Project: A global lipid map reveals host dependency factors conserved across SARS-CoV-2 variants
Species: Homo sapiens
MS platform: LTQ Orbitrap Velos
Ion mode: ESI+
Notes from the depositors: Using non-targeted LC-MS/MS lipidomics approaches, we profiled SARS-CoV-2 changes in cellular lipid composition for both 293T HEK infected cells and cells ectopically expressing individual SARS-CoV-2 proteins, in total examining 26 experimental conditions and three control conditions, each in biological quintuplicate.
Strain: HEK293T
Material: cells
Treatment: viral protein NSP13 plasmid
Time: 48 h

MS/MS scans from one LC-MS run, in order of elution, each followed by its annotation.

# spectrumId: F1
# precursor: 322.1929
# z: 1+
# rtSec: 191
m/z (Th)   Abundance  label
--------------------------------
136.076    371        C8H10NO+
137.084    47
150.092    29
160.113    899        C11H14N+
307.169    31
322.193    1000       precursor
ID: Ion formula C20H24N3O+; adduct and structure open. Estimated probability 1.00.

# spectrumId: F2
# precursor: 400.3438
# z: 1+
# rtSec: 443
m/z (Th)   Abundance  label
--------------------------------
85.000     119
239.216    139
341.342    1000       C22H45O2+
ID: Ion formula C23H46NO4+; adduct and structure open. Estimated probability 1.00.

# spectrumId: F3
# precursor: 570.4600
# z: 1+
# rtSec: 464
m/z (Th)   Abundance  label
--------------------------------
104.107    41
133.087    1000       C6H13O3+
177.113    305        C8H17O4+
221.140    40
239.152    24
283.176    29
327.204    43         C14H31O8+
371.229    118        C16H35O9+
ID: Ion C29H64NO9+, likely [M+NH4]+ of C29H60O9; structure open. Class: Organooxygen compounds. Estimated probability 0.92.
Ranked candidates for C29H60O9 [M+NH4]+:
CCCCCCCCCCCC(C)OCCOCCOCCOCCOCCOCCOCCOCCO: 27%
CCCCCCCCCCCCCOCCOCCOCCOCCOCCOCCOCCOCCO: 18%
none of these: 55%

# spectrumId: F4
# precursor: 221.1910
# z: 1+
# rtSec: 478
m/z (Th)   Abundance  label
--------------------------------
91.055     8          C7H7+
93.070     12         C7H9+
95.049     11         C6H7O+
95.086     112        C7H11+
97.065     6          C6H9O+
97.101     10         C7H13+
105.070    12         C8H9+
107.086    6          C8H11+
109.065    30         C7H9O+
109.102    7          C8H13+
111.081    41         C7H11O+
119.086    11         C9H11+
121.102    9          C9H13+
123.081    6          C8H11O+
123.117    8          C9H15+
133.102    5          C10H13+
137.097    15         C9H13O+
147.117    11         C11H15+
151.113    6          C10H15O+
165.128    111        C11H17O+
221.191    1000       precursor
ID: Ion C15H25O+, likely [M+H]+ of C15H24O; structure open. Estimated probability 0.98.

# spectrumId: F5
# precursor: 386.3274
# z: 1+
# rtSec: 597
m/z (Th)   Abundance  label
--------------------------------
297.310    100
324.327    1000       C21H42NO+
325.322    729
ID: Ion formula C22H44NO4+; adduct and structure open. Estimated probability 0.95.

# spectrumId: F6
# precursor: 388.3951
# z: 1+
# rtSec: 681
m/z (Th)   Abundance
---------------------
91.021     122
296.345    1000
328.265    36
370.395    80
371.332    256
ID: Ion formula C27H50N+; adduct and structure open. Estimated probability 0.99.
Ranked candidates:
N-Benzyldimethylstearyl ammonium, CCCCCCCCCCCCCCCCCC[N+](C)(C)Cc1ccccc1 as [M]+: 41%
CC(C)CCCC(C)C1CCC2C3CCC4CC(N)CCC4(C)C3CCC12C as [M+H]+: 5%
none of these: 54%

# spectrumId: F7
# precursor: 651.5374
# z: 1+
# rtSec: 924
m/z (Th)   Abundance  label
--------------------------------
91.055     653        C7H7+
93.070     604        C7H9+
95.086     1000       C7H11+
97.066     77         C6H9O+
97.102     338        C7H13+
105.070    428        C8H9+
107.086    295        C8H11+
109.102    521        C8H13+
111.117    166        C8H15+
117.071    467        C9H9+
119.086    422        C9H11+
121.102    269        C9H13+
123.118    258        C9H15+
129.071    198        C10H9+
131.086    525        C10H11+
133.102    283        C10H13+
135.117    180        C10H15+
137.134    60         C10H17+
143.086    146        C11H11+
145.102    402        C11H13+
147.118    84         C11H15+
149.134    69         C11H17+
157.102    130        C12H13+
159.117    184        C12H15+
161.134    104        C12H17+
169.103    65         C13H13+
171.118    78         C13H15+
173.134    119        C13H17+
183.118    59         C14H15+
185.135    87
187.150    66         C14H19+
199.151    71
201.165    143        C15H21+
267.270    111        C18H35O+
341.306    153        C21H41O3+
651.539    990        precursor
ID: Ion formula C43H71O4+; adduct and structure open. Class: Glycerolipids. Estimated probability 0.97.

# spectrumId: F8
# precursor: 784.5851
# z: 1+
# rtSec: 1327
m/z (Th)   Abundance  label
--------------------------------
146.982    1000       C2H5NaO4P+
184.074    44
441.240    41         C21H39NaO6P+
579.538    440        C37H71O4+
601.520    520        C37H70NaO4+
725.513    223        C39H75NaO8P+
784.587    98         precursor
ID: Best ion formula, uncertain: C42H84NNaO8P+. Class: Glycerophospholipids. Estimated probability 0.63.

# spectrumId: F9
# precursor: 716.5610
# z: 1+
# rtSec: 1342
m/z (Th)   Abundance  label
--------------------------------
95.086     27
97.102     23
109.102    22
121.102    22
135.117    26
247.243    21
265.254    38
280.301    101        C19H38N+
311.259    24
339.291    1000       C21H39O3+
378.278    146        C19H41NO4P+
ID: Ion formula C40H79NO7P+; adduct and structure open. Class: Glycerophospholipids. Estimated probability 1.00.

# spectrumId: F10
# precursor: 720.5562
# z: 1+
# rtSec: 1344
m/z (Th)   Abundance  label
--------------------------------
95.086     103        C7H11+
97.102     48         C7H13+
109.102    53         C8H13+
111.117    26
123.117    44         C9H15+
137.134    25
184.074    856        C5H15NO4P+
239.238    78         C16H31O+
267.270    45         C18H35O+
282.281    47         C18H36NO+
313.275    29
341.309    27
579.537    1000       C37H71O4+
ID: Ion formula C39H79NO8P+; adduct and structure open. Class: Glycerophospholipids. Estimated probability 1.00.

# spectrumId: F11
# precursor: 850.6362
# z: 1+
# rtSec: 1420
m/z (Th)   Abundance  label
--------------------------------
91.055     89         C7H7+
93.070     52         C7H9+
95.086     150        C7H11+
97.102     99         C7H13+
105.070    72         C8H9+
107.086    43         C8H11+
109.102    76         C8H13+
111.117    39
119.086    102        C9H11+
120.967    41
121.102    67         C9H13+
123.118    64         C9H15+
131.086    45         C10H11+
133.102    68         C10H13+
135.117    38
146.983    55
147.118    49         C11H15+
164.009    68
184.074    748        C5H15NO4P+
203.180    180        C15H23+
269.227    51         C20H29+
330.281    91         C22H36NO+
331.337    39
349.348    186        C24H45O+
361.274    47         C23H37O3+
392.390    43         C26H50NO+
423.385    700        C27H51O3+
477.395    54         C30H53O4+
666.617    108
667.625    46         C42H83O5+
686.616    49
708.599    71
709.616    1000       C47H81O4+
790.597    77
791.612    38
850.626    111        precursor
ID: Ion formula C49H89NO8P+; adduct and structure open. Class: Glycerophospholipids. Estimated probability 0.99.

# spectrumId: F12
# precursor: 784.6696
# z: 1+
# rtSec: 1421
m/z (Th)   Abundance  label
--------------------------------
95.086     135        C7H11+
96.090     45
97.101     46         C7H13+
107.085    58         C8H11+
109.101    64         C8H13+
128.103    43
133.101    68         C10H13+
135.117    76         C10H15+
136.121    45
146.982    106
167.152    40
184.074    236
264.270    1000       C18H34N+
282.280    166        C18H36NO+
294.318    86         C20H40N+
295.320    99
311.989    46
324.059    42
363.291    96         C23H39O3+
364.296    183
365.298    94
391.322    420        C25H43O3+
392.327    920
393.332    615
416.472    41
430.189    55
437.282    40
534.866    59
553.948    40
579.575    45         C38H75O3+
643.609    90
650.527    39
667.725    39
725.546    94
727.479    41
773.477    40
ID: Head-group and chain ions give hexosylceramide: HexCer 18:1;O2/22:0, C46H89NO8, [M+H]+.

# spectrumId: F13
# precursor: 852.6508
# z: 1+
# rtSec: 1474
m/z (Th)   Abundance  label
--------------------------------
91.055     83         C7H7+
93.070     44         C7H9+
95.086     135        C7H11+
97.065     20
97.102     54         C7H13+
105.070    69         C8H9+
107.086    40         C8H11+
109.102    75         C8H13+
111.117    34
117.070    36
119.086    100        C9H11+
120.967    26
121.102    44         C9H13+
123.117    51         C9H15+
131.086    40
133.102    73         C10H13+
135.117    29
137.133    26
145.102    21
147.118    39
164.009    49
171.118    20
175.149    25
184.074    67         C5H15NO4P+
203.180    162        C15H23+
269.227    38
330.281    103        C22H36NO+
351.364    24
361.275    43         C23H37O3+
394.405    37
425.401    817        C27H53O3+
479.411    59         C30H55O4+
688.632    32
710.618    32
711.631    1000       C47H83O4+
ID: Ion formula C49H91NO8P+; adduct and structure open. Class: Glycerophospholipids. Estimated probability 0.99.

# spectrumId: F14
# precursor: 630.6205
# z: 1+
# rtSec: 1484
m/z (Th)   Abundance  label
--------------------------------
250.254    128        C17H32N+
252.270    41         C17H34N+
262.254    1000       C18H32N+
264.270    316        C18H34N+
280.265    208        C18H34NO+
282.280    70         C18H36NO+
368.390    23
612.611    23
630.626    26         precursor
ID: Cer 42:2;O2, C42H81NO3, [M+H-H2O]+; ceramide by its class-specific fragments.

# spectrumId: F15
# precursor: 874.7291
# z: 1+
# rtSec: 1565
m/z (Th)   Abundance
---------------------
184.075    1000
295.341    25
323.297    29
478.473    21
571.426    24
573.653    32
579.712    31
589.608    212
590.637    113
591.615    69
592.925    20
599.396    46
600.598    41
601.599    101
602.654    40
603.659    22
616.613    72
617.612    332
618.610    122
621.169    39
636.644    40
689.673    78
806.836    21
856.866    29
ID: Fragments are those of a phosphatidylcholine. Mass fits PC 42:0, C50H100NO8P, as [M+H]+.

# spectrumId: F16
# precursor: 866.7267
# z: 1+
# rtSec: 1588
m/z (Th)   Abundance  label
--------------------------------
91.055     147        C7H7+
93.070     149        C7H9+
95.086     308        C7H11+
97.102     88         C7H13+
105.070    105        C8H9+
107.086    84         C8H11+
109.102    244        C8H13+
111.117    73         C8H15+
117.070    89         C9H9+
119.086    93         C9H11+
121.102    201        C9H13+
123.117    120        C9H15+
131.086    125        C10H11+
133.101    76         C10H13+
135.118    123        C10H15+
137.133    81         C10H17+
145.101    103        C11H13+
149.133    58         C11H17+
159.117    93         C12H15+
161.133    61         C12H17+
171.118    60         C13H15+
173.133    79         C13H17+
201.165    89         C15H21+
208.000    105
211.207    77         C14H27O+
237.222    91         C16H29O+
285.245    70         C17H33O3+
293.228    71         C22H29+
341.354    85
521.458    1000       C33H61O4+
567.442    118        C37H59O4+
580.591    65
595.469    147
621.489    119        C41H65O4+
623.505    78         C41H67O4+
649.523    82         C43H69O4+
ID: Level 3: TG 52:7 | C55H92O6 | [M+NH4]+.

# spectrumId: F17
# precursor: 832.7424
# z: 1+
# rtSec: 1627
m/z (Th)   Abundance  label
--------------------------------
93.070     76         C7H9+
95.086     383        C7H11+
97.102     174        C7H13+
107.086    108        C8H11+
109.102    516        C8H13+
111.117    105        C8H15+
121.102    291        C9H13+
123.117    259        C9H15+
135.117    237        C10H15+
137.133    82         C10H17+
149.133    125        C11H17+
153.128    71         C10H17O+
163.149    108        C12H19+
184.074    87
203.180    91         C15H23+
219.212    90         C16H27+
221.191    88         C15H25O+
237.222    193        C16H29O+
251.238    118        C17H31O+
263.238    69         C18H31O+
265.254    143        C18H33O+
311.260    100        C19H35O3+
313.275    190        C19H37O3+
325.275    66         C20H37O3+
339.291    227        C21H39O3+
533.459    480        C34H61O4+
535.474    322        C34H63O4+
547.474    574        C35H63O4+
549.489    54         C35H65O4+
559.474    178        C36H63O4+
561.490    1000       C36H65O4+
573.491    159        C37H65O4+
575.507    197        C37H67O4+
577.521    427        C37H69O4+
587.506    166        C38H67O4+
589.521    164        C38H69O4+
ID: triacylglycerol; TG 49:3; C52H94O6; [M+NH4]+.

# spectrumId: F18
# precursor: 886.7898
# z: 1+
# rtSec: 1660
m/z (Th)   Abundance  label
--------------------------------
93.070     119        C7H9+
95.086     459        C7H11+
97.102     167        C7H13+
107.086    144        C8H11+
109.102    323        C8H13+
111.117    103        C8H15+
121.102    260        C9H13+
123.117    174        C9H15+
133.102    54         C10H13+
135.118    269        C10H15+
137.133    130        C10H17+
147.118    66         C11H15+
149.133    161        C11H17+
151.149    62         C11H19+
163.149    112        C12H19+
177.165    81         C13H21+
245.228    64         C18H29+
247.244    68         C18H31+
251.238    123        C17H31O+
263.238    118        C18H31O+
265.254    208        C18H33O+
313.275    85         C19H37O3+
325.276    72         C20H37O3+
337.276    53         C21H37O3+
339.291    200        C21H39O3+
561.487    56
563.506    165        C36H67O4+
575.506    194        C37H67O4+
577.521    211        C37H69O4+
587.506    1000       C38H67O4+
589.522    835        C38H69O4+
601.522    734        C39H69O4+
603.536    110        C39H71O4+
613.522    92         C40H69O4+
615.537    232        C40H71O4+
627.537    59         C41H71O4+
ID: Lipid: TG 53:4 (C56H100O6, [M+NH4]+). Sum composition; the individual chains are not resolved.

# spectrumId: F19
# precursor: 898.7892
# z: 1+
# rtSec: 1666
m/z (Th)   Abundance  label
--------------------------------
269.319    20
287.292    83
313.355    31
339.208    21
551.568    45
577.522    1000       C37H69O4+
597.580    31
599.590    152
625.522    214        C41H69O4+
863.830    45
880.448    27
881.733    626
ID: Ion C57H104NO6+, likely [M+NH4]+ of C57H100O6; structure open. Class: Glycerolipids. Estimated probability 0.97.

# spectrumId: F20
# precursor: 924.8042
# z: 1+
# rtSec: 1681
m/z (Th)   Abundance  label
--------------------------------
293.225    36
311.206    59
579.538    1000       C37H71O4+
623.514    127        C37H69NO6+•
651.560    139        C40H75O6+
907.132    32
907.800    276
ID: Best ion formula, uncertain: C59H106NO6+.

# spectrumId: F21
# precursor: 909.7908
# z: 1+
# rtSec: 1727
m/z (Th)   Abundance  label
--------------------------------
95.088     8
97.103     6
101.089    55
109.104    7
265.254    13         C18H33O+
577.522    16         C37H69O4+
579.538    6          C37H71O4+
597.488    7          C37H66NaO4+
599.504    17         C37H68NaO4+
601.519    6          C37H70NaO4+
603.538    82         C39H71O4+
605.553    109        C39H73O4+
607.570    9          C39H75O4+
625.520    95         C39H70NaO4+
627.535    113        C39H72NaO4+
629.551    7          C39H74NaO4+
631.568    20
653.551    27         C41H74NaO4+
655.569    6          C43H75O4+
909.792    1000       precursor
ID: Ion C57H106NaO6+, likely [M+Na]+ of C57H106O6; structure open. Class: Glycerolipids. Estimated probability 0.97.
